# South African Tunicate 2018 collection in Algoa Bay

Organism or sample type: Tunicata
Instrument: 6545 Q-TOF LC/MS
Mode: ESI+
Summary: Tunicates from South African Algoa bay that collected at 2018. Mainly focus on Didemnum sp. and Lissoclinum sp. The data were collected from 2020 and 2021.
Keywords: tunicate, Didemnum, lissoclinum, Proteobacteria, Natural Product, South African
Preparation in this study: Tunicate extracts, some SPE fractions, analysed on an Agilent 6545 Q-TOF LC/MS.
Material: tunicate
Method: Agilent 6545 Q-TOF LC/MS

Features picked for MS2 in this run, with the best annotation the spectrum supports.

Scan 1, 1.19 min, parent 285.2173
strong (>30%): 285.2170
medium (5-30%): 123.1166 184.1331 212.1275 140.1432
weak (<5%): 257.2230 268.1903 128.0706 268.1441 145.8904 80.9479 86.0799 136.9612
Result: Best ion formula, uncertain: C15H29N2O3+.
Peak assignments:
  123.1166 C9H15+
  128.0706 C6H10NO2+
  140.1432 C9H18N+
  184.1331 C10H18NO2+
  212.1275 C11H18NO3+
  257.2230 C14H29N2O2+
  268.1903 C15H26NO3+
  285.2170 C15H29N2O3+ precursor

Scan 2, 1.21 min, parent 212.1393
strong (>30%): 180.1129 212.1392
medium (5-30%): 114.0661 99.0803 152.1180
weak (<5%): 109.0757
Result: Composition C10H18N3O2+; not identified further.
Peak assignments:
  99.0803 C6H11O+
  114.0661 C4H8N3O+
  152.1180 C8H14N3+
  180.1129 C9H14N3O+
  212.1392 C10H18N3O2+ precursor

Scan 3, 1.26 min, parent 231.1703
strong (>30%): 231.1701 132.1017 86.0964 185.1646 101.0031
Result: C11H23N2O3+; most likely C11H22N2O3 as [M+H]+. No structure assigned.
Peak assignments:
  86.0964 C5H12N+
  132.1017 C6H14NO2+
  185.1646 C10H21N2O+
  231.1701 C11H23N2O3+ precursor
Chance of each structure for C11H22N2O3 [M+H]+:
  Valylleucine, CC(C)CC(NC(=O)C(N)C(C)C)C(=O)O (0.25)
  ValylIsoleucine, CCC(C)C(NC(=O)C(N)C(C)C)C(=O)O (0.17)
  other (0.58)

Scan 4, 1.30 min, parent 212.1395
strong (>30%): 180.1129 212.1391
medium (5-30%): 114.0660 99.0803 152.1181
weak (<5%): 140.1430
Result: C10H18N3O2+; most likely C10H17N3O2 as [M+H]+. No structure assigned.
Peak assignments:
  99.0803 C6H11O+
  114.0660 C4H8N3O+
  140.1430 C9H18N+
  152.1181 C8H14N3+
  180.1129 C9H14N3O+
  212.1391 C10H18N3O2+ precursor

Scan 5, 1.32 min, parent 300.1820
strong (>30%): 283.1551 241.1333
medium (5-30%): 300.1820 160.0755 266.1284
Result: C16H22N5O+; most likely C16H21N5O as [M+H]+. No structure assigned.
Peak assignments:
  160.0755 C10H10NO+
  241.1333 C15H17N2O+
  283.1551 C16H19N4O+
  300.1820 C16H22N5O+ precursor
Chance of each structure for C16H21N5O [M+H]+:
  N=C(N)NCCCCC1=NCCc2c1[nH]c1cc(O)ccc21 (in silico) (0.11)
  N=C(N)NCCCCC1=NCCc2c1[nH]c1ccc(O)cc21 (in silico) (0.03)
  other (0.86)
